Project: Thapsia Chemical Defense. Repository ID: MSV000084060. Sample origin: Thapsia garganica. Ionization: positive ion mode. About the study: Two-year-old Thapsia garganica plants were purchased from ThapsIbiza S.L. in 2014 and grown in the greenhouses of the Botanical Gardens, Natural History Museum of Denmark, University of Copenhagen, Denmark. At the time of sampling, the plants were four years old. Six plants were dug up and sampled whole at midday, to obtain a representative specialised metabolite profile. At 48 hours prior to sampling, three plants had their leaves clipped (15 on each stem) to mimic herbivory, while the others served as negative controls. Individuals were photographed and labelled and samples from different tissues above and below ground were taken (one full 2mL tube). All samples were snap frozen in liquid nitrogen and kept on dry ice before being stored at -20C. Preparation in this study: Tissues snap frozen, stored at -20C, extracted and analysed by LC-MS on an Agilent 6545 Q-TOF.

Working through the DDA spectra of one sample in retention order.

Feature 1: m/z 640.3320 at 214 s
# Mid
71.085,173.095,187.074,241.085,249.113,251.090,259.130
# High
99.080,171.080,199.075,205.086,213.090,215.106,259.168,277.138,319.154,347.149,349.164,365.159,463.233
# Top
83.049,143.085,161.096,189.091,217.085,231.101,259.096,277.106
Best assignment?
Likely formula C32H46O12 ([M+NH4]+, ion C32H50NO12+). Likely class: Carboxylic acids and derivatives. Confidence 0.97.
Peak formulas, by exact mass: 463.233 C25H35O8+; 365.159 C19H25O7+; 349.164 C19H25O6+; 347.149 C19H23O6+; 319.154 C18H23O5+; 277.106 C15H17O5+; 259.168 C17H23O2+; 259.096 C15H15O4+; 251.090 C13H15O5+; 249.113 C14H17O4+; 241.085 C15H13O3+; 231.101 C14H15O3+; 217.085 C13H13O3+; 215.106 C14H15O2+; 213.090 C14H13O2+; 205.086 C12H13O3+; 199.075 C13H11O2+; 189.091 C12H13O2+; 187.074 C12H11O2+; 173.095 C12H13O+; 171.080 C12H11O+; 161.096 C11H13O+; 143.085 C11H11+; 99.080 C6H11O+; 83.049 C5H7O+; 71.085 C5H11+
Ranked candidates for C32H46O12 [M+NH4]+: thapsigargicin, CC=C(C)C(=O)OC1C(C)=C2C(C1OC(=O)CCCCC)C(C)(OC(C)=O)CC(OC(=O)CCC)C1(O)C2OC(=O)C1(C)O 0.43; CC=C(C)C(=O)OC1C(C)=C2C(C1OC(=O)CCCC)C(C)(OC(C)=O)CC(OC(=O)C(C)CC)C1(O)C2OC(=O)C1(C)O 0.07; not listed 0.50

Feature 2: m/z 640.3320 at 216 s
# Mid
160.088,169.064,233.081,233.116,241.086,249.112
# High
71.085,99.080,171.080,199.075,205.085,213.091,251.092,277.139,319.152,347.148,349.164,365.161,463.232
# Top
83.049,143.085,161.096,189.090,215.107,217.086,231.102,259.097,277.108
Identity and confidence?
Likely formula C32H46O12 ([M+NH4]+, ion C32H50NO12+). Likely class: Carboxylic acids and derivatives. Confidence 0.97.
Peak formulas, by exact mass: 463.232 C25H35O8+; 365.161 C19H25O7+; 349.164 C19H25O6+; 347.148 C19H23O6+; 319.152 C18H23O5+; 277.108 C15H17O5+; 259.097 C15H15O4+; 251.092 C13H15O5+; 249.112 C14H17O4+; 241.086 C15H13O3+; 233.116 C14H17O3+; 233.081 C13H13O4+; 231.102 C14H15O3+; 217.086 C13H13O3+; 215.107 C14H15O2+; 213.091 C14H13O2+; 205.085 C12H13O3+; 199.075 C13H11O2+; 189.090 C12H13O2+; 171.080 C12H11O+; 169.064 C12H9O+; 161.096 C11H13O+; 160.088 C11H12O+•; 143.085 C11H11+; 99.080 C6H11O+; 83.049 C5H7O+; 71.085 C5H11+
Ranked candidates for C32H46O12 [M+NH4]+: thapsigargicin, CC=C(C)C(=O)OC1C(C)=C2C(C1OC(=O)CCCCC)C(C)(OC(C)=O)CC(OC(=O)CCC)C1(O)C2OC(=O)C1(C)O 0.43; CC=C(C)C(=O)OC1C(C)=C2C(C1OC(=O)CCCC)C(C)(OC(C)=O)CC(OC(=O)C(C)CC)C1(O)C2OC(=O)C1(C)O 0.07; not listed 0.50

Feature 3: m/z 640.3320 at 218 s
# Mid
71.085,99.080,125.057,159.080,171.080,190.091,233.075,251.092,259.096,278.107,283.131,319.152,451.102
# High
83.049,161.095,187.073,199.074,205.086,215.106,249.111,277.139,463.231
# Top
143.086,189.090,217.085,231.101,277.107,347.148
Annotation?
Likely formula C32H46O12 ([M+NH4]+, ion C32H50NO12+). Likely class: Carboxylic acids and derivatives. Confidence 0.93.
Peak formulas, by exact mass: 463.231 C25H35O8+; 347.148 C19H23O6+; 319.152 C18H23O5+; 283.131 C18H19O3+; 277.107 C15H17O5+; 259.096 C15H15O4+; 251.092 C13H15O5+; 249.111 C14H17O4+; 231.101 C14H15O3+; 217.085 C13H13O3+; 215.106 C14H15O2+; 205.086 C12H13O3+; 199.074 C13H11O2+; 189.090 C12H13O2+; 187.073 C12H11O2+; 171.080 C12H11O+; 161.095 C11H13O+; 159.080 C11H11O+; 143.086 C11H11+; 99.080 C6H11O+; 83.049 C5H7O+; 71.085 C5H11+
Ranked candidates for C32H46O12 [M+NH4]+: thapsigargicin, CC=C(C)C(=O)OC1C(C)=C2C(C1OC(=O)CCCCC)C(C)(OC(C)=O)CC(OC(=O)CCC)C1(O)C2OC(=O)C1(C)O 0.43; CC=C(C)C(=O)OC1C(C)=C2C(C1OC(=O)CCCC)C(C)(OC(C)=O)CC(OC(=O)C(C)CC)C1(O)C2OC(=O)C1(C)O 0.07; not listed 0.50

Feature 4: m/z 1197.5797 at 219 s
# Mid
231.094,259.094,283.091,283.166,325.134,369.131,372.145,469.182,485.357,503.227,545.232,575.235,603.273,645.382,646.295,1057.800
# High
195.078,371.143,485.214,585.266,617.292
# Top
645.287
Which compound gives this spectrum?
No confident match or formula.

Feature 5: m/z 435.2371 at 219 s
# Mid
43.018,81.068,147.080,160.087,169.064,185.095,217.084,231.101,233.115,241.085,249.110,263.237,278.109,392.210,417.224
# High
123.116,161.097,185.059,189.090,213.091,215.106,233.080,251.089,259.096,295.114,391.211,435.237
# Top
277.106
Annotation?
Ion formula probably C24H35O7+. Possibly formed in the source. Confidence 0.78.
Peak formulas, by exact mass: 435.237 C24H35O7+ precursor; 417.224 C24H33O6+ loss of H2O; 391.211 C22H31O6+ loss of C2H4O; 277.106 C15H17O5+; 263.237 C18H31O+; 259.096 C15H15O4+; 251.089 C13H15O5+; 249.110 C14H17O4+; 233.115 C14H17O3+; 233.080 C13H13O4+; 231.101 C14H15O3+; 217.084 C13H13O3+; 215.106 C14H15O2+; 213.091 C14H13O2+; 189.090 C12H13O2+; 185.095 C13H13O+; 185.059 C12H9O2+; 169.064 C12H9O+; 161.097 C11H13O+; 147.080 C10H11O+; 123.116 C9H15+; 43.018 C2H3O+

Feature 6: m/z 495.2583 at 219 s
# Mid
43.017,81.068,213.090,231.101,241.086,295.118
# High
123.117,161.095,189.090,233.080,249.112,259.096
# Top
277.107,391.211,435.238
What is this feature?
Ion formula C26H39O9+; adduct and structure open. Possibly formed in the source. Confidence 0.95.
Peak formulas, by exact mass: 435.238 C24H35O7+ loss of C2H4O2; 391.211 C22H31O6+; 295.118 C15H19O6+; 277.107 C15H17O5+; 259.096 C15H15O4+; 249.112 C14H17O4+; 241.086 C15H13O3+; 233.080 C13H13O4+; 231.101 C14H15O3+; 213.090 C14H13O2+; 189.090 C12H13O2+; 161.095 C11H13O+; 123.117 C9H15+; 43.017 C2H3O+

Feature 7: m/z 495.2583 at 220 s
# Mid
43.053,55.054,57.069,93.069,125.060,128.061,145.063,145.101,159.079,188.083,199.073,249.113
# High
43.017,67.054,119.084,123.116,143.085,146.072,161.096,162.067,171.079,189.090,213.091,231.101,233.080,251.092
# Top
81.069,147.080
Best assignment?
Ion formula C26H39O9+; adduct and structure open. Confidence 0.98.
Peak formulas, by exact mass: 251.092 C13H15O5+; 249.113 C14H17O4+; 233.080 C13H13O4+; 231.101 C14H15O3+; 213.091 C14H13O2+; 199.073 C13H11O2+; 189.090 C12H13O2+; 188.083 C12H12O2+•; 171.079 C12H11O+; 162.067 C10H10O2+•; 161.096 C11H13O+; 159.079 C11H11O+; 147.080 C10H11O+; 146.072 C10H10O+•; 145.101 C11H13+; 145.063 C10H9O+; 143.085 C11H11+; 125.060 C7H9O2+; 123.116 C9H15+; 93.069 C7H9+; 81.069 C6H9+; 67.054 C5H7+; 57.069 C4H9+; 55.054 C4H7+; 43.053 C3H7+; 43.017 C2H3O+

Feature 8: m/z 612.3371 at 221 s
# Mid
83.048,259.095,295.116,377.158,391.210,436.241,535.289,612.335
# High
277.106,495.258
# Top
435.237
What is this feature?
Likely formula C31H46O11 ([M+NH4]+, ion C31H50NO11+). Likely class: Carboxylic acids and derivatives. Confidence 0.99.
Peak formulas, by exact mass: 612.335 C31H50NO11+ precursor; 535.289 C29H43O9+ loss of C2H7NO2; 495.258 C26H39O9+; 435.237 C24H35O7+; 391.210 C22H31O6+; 377.158 C20H25O7+; 295.116 C15H19O6+; 277.106 C15H17O5+; 259.095 C15H15O4+; 83.048 C5H7O+

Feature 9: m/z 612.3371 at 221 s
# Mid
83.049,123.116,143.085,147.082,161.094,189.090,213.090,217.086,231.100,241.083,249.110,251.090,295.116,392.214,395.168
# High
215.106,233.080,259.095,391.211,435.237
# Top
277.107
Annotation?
Likely formula C31H46O11 ([M+NH4]+, ion C31H50NO11+). Likely class: Carboxylic acids and derivatives. Confidence 0.97.
Peak formulas, by exact mass: 435.237 C24H35O7+; 395.168 C20H27O8+; 391.211 C22H31O6+; 295.116 C15H19O6+; 277.107 C15H17O5+; 259.095 C15H15O4+; 251.090 C13H15O5+; 249.110 C14H17O4+; 233.080 C13H13O4+; 231.100 C14H15O3+; 217.086 C13H13O3+; 215.106 C14H15O2+; 213.090 C14H13O2+; 189.090 C12H13O2+; 161.094 C11H13O+; 143.085 C11H11+; 123.116 C9H15+; 83.049 C5H7O+

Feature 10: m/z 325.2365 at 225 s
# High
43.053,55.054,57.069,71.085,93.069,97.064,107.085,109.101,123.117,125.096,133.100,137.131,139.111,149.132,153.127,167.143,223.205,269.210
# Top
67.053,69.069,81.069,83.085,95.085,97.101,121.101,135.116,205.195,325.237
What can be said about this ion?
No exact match. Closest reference: MG 16:1 ([M+H-H2O]+ 311.2581), shifted by +13.9793 (+O -H2). Ion formula C19H33O4+. Suggests CH2 oxidized to a carbonyl. Treat the relationship as a lead only.
Peak formulas, by exact mass: 325.237 C19H33O4+ precursor; 167.143 C11H19O+; 153.127 C10H17O+; 149.132 C11H17+; 139.111 C9H15O+; 137.131 C10H17+; 135.116 C10H15+; 125.096 C8H13O+; 123.117 C9H15+; 121.101 C9H13+; 109.101 C8H13+; 107.085 C8H11+; 97.101 C7H13+; 97.064 C6H9O+; 95.085 C7H11+; 93.069 C7H9+; 83.085 C6H11+; 81.069 C6H9+; 71.085 C5H11+; 69.069 C5H9+; 67.053 C5H7+; 57.069 C4H9+; 55.054 C4H7+

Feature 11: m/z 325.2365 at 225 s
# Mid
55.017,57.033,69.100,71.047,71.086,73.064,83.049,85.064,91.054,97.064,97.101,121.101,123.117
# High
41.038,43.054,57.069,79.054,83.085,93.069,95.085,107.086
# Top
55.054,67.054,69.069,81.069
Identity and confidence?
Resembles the [M+H-H2O]+ spectrum of Prostaglandin H1 (CCCCCC(O)C=CC1C2CC(OO2)C1CCCCCCC(=O)O, m/z 337.2373); the precursor differs by -C. Ion formula C19H33O4+. The formula is firmer than the structure.
Peak formulas, by exact mass: 123.117 C9H15+; 121.101 C9H13+; 107.086 C8H11+; 97.101 C7H13+; 97.064 C6H9O+; 95.085 C7H11+; 93.069 C7H9+; 91.054 C7H7+; 85.064 C5H9O+; 83.085 C6H11+; 81.069 C6H9+; 79.054 C6H7+; 73.064 C4H9O+; 71.086 C5H11+; 69.069 C5H9+; 67.054 C5H7+; 57.069 C4H9+; 55.054 C4H7+; 43.054 C3H7+

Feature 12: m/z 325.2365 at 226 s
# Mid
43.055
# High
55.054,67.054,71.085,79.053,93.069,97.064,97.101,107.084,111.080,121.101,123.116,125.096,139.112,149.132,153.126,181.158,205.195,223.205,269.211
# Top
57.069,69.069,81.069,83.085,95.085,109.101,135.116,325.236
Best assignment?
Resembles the [M+H-H2O]+ spectrum of MG 16:1 (m/z 311.2581); the precursor differs by +O -H2. That gives C19H33O4+. Probably CH2 oxidized to a carbonyl; the site is not known. The formula is firmer than the structure.
Peak formulas, by exact mass: 325.236 C19H33O4+ precursor; 181.158 C12H21O+; 153.126 C10H17O+; 149.132 C11H17+; 139.112 C9H15O+; 135.116 C10H15+; 125.096 C8H13O+; 123.116 C9H15+; 121.101 C9H13+; 111.080 C7H11O+; 109.101 C8H13+; 107.084 C8H11+; 97.101 C7H13+; 97.064 C6H9O+; 95.085 C7H11+; 93.069 C7H9+; 83.085 C6H11+; 81.069 C6H9+; 79.053 C6H7+; 71.085 C5H11+; 69.069 C5H9+; 67.054 C5H7+; 57.069 C4H9+; 55.054 C4H7+

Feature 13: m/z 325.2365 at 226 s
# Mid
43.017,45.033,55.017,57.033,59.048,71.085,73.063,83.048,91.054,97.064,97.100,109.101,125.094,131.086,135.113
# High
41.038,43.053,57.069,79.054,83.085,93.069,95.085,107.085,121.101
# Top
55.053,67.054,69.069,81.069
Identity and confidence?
Ion formula C19H33O4+; adduct and structure open. Confidence 0.99.
Peak formulas, by exact mass: 131.086 C10H11+; 121.101 C9H13+; 109.101 C8H13+; 107.085 C8H11+; 97.100 C7H13+; 97.064 C6H9O+; 95.085 C7H11+; 93.069 C7H9+; 91.054 C7H7+; 83.085 C6H11+; 83.048 C5H7O+; 81.069 C6H9+; 79.054 C6H7+; 71.085 C5H11+; 69.069 C5H9+; 67.054 C5H7+; 57.069 C4H9+; 57.033 C3H5O+; 55.053 C4H7+; 55.017 C3H3O+; 45.033 C2H5O+; 43.053 C3H7+; 43.017 C2H3O+; 41.038 C3H5+

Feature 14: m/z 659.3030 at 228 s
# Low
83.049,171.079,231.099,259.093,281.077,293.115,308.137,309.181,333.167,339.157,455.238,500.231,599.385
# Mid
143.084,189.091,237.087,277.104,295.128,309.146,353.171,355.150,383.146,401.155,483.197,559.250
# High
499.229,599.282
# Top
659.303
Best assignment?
Likely formula C33H48O12 ([M+Na]+, ion C33H48NaO12+). Likely class: Carboxylic acids and derivatives. Confidence 0.95.
Peak formulas, by exact mass: 659.303 C33H48NaO12+ precursor; 599.282 C31H44NaO10+ loss of C2H4O2; 483.197 C25H32NaO8+; 401.155 C20H26NaO7+; 355.150 C19H24NaO5+; 353.171 C20H26NaO4+; 309.181 C19H26NaO2+; 295.128 C17H20NaO3+; 281.077 C15H14NaO4+; 277.104 C13H18NaO5+; 259.093 C13H16NaO4+; 237.087 C14H14NaO2+; 231.099 C12H16NaO3+; 189.091 C12H13O2+; 171.079 C12H11O+; 143.084 C11H11+; 83.049 C5H7O+
Ranked candidates for C33H48O12 [M+Na]+: CC=C(C)C(=O)OC1C(C)=C2C(C1OC(=O)CCCCCCC)C(C)(OC(C)=O)CC(OC(=O)CC)C1(O)C2OC(=O)C1(C)O 0.07; CC=C(C)C(=O)OC1C(C)=C2C(C1OC(=O)CCCCC)C(C)(OC(C)=O)CC(OC(=O)C(C)CC)C1(O)C2OC(=O)C1(C)O (in silico) 0.07; CC=C(C)C(=O)OC1C(C)=C2C(C1OC(=O)CCCCC)C(C)(OC(C)=O)CC(OC(=O)CCC)C1(O)C2OC2OCOC21C 0.04; not listed 0.82

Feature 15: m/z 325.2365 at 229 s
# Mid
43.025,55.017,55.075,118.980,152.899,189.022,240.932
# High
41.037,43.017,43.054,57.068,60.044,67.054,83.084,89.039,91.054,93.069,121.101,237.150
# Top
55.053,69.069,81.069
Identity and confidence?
Ion formula C19H33O4+; adduct and structure open. Confidence 0.99.
Peak formulas, by exact mass: 121.101 C9H13+; 93.069 C7H9+; 91.054 C7H7+; 89.039 C7H5+; 83.084 C6H11+; 81.069 C6H9+; 69.069 C5H9+; 67.054 C5H7+; 55.053 C4H7+; 55.017 C3H3O+; 43.054 C3H7+; 43.017 C2H3O+

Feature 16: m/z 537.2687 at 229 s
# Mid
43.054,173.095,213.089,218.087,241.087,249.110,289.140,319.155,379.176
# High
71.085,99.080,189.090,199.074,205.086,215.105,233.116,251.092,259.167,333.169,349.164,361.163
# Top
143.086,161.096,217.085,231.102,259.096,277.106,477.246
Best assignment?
Likely formula C28H40O10 ([M+H]+, ion C28H41O10+). Confidence 0.96.
Peak formulas, by exact mass: 477.246 C26H37O8+ loss of C2H4O2; 379.176 C20H27O7+; 361.163 C20H25O6+; 349.164 C19H25O6+; 333.169 C19H25O5+; 319.155 C18H23O5+; 277.106 C15H17O5+; 259.167 C17H23O2+; 259.096 C15H15O4+; 251.092 C13H15O5+; 249.110 C14H17O4+; 241.087 C15H13O3+; 233.116 C14H17O3+; 231.102 C14H15O3+; 217.085 C13H13O3+; 215.105 C14H15O2+; 213.089 C14H13O2+; 205.086 C12H13O3+; 199.074 C13H11O2+; 189.090 C12H13O2+; 173.095 C12H13O+; 161.096 C11H13O+; 143.086 C11H11+; 99.080 C6H11O+; 71.085 C5H11+; 43.054 C3H7+

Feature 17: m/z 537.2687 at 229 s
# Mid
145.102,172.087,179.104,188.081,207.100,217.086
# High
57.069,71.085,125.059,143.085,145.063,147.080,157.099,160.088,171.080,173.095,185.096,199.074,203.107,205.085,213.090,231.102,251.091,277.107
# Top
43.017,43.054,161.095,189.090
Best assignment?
Ion formula C28H41O10+; adduct and structure open. Confidence 0.93.
Peak formulas, by exact mass: 277.107 C15H17O5+; 251.091 C13H15O5+; 231.102 C14H15O3+; 217.086 C13H13O3+; 213.090 C14H13O2+; 207.100 C12H15O3+; 205.085 C12H13O3+; 203.107 C13H15O2+; 199.074 C13H11O2+; 189.090 C12H13O2+; 188.081 C12H12O2+•; 185.096 C13H13O+; 173.095 C12H13O+; 172.087 C12H12O+•; 171.080 C12H11O+; 161.095 C11H13O+; 160.088 C11H12O+•; 147.080 C10H11O+; 143.085 C11H11+; 125.059 C7H9O2+; 71.085 C5H11+; 57.069 C4H9+; 43.054 C3H7+; 43.017 C2H3O+

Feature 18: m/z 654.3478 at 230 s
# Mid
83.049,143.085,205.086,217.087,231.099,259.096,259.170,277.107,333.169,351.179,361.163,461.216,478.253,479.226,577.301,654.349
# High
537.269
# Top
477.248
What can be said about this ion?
Likely formula C33H48O12 ([M+NH4]+, ion C33H52NO12+). Likely class: Carboxylic acids and derivatives. Confidence 0.98.
Peak formulas, by exact mass: 654.349 C33H52NO12+ precursor; 577.301 C31H45O10+ loss of C2H7NO2; 537.269 C28H41O10+; 479.226 C25H35O9+; 477.248 C26H37O8+; 461.216 C25H33O8+; 361.163 C20H25O6+; 351.179 C19H27O6+; 333.169 C19H25O5+; 277.107 C15H17O5+; 259.170 C17H23O2+; 259.096 C15H15O4+; 205.086 C12H13O3+; 143.085 C11H11+; 83.049 C5H7O+
Ranked candidates for C33H48O12 [M+NH4]+: CC=C(C)C(=O)OC1C(C)=C2C(C1OC(=O)CCCCC)C(C)(OC(C)=O)CC(OC(=O)C(C)CC)C1(O)C2OC(=O)C1(C)O (in silico) 0.08; CC=C(C)C(=O)OC1C(C)=C2C(C1OC(=O)CCCCCCC)C(C)(OC(C)=O)CC(OC(=O)CC)C1(O)C2OC(=O)C1(C)O 0.05; CC=C(C)C(=O)OC1C(C)=C2C(C1OC(=O)CCCCC)C(C)(OC(C)=O)CC(OC(=O)CCC)C1(O)C2OC2OCOC21C 0.03; not listed 0.84

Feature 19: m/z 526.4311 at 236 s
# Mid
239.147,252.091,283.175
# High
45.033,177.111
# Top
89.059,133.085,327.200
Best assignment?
Likely formula C27H56O8 ([M+NH4]+, ion C27H60NO8+). Likely class: Organooxygen compounds. Confidence 0.97.
Peak formulas, by exact mass: 327.200 C14H31O8+; 283.175 C12H27O7+; 239.147 C10H23O6+; 45.033 C2H5O+
Ranked candidates for C27H56O8 [M+NH4]+: CCCCCCCCCCCCCOCCOCCOCCOCCOCCOCCOCCO 0.19; CCCCCCCCCCCC(C)OCCOCCOCCOCCOCCOCCOCCO (in silico) 0.10; not listed 0.71

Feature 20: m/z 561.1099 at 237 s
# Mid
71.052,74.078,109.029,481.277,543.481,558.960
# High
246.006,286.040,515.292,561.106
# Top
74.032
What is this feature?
Unassigned.

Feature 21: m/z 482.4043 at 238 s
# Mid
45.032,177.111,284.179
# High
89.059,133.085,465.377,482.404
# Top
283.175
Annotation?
Likely formula C25H52O7 ([M+NH4]+, ion C25H56NO7+). Likely class: Organooxygen compounds. Confidence 0.93.
Peak formulas, by exact mass: 482.404 C25H56NO7+ precursor; 465.377 C25H53O7+ loss of NH3; 283.175 C12H27O7+; 45.032 C2H5O+
Ranked candidates for C25H52O7 [M+NH4]+: CCCCCCCCCCCCCOCCOCCOCCOCCOCCOCCO 0.20; CCCCCCCCCCCC(C)OCCOCCOCCOCCOCCOCCO (in silico) 0.10; not listed 0.70

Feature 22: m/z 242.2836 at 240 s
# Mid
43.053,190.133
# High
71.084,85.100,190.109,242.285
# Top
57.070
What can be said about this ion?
Ion formula C16H36N+; adduct and structure open. Likely class: Organonitrogen compounds. Confidence 1.00.
Peak formulas, by exact mass: 242.285 C16H36N+ precursor; 85.100 C6H13+; 57.070 C4H9+
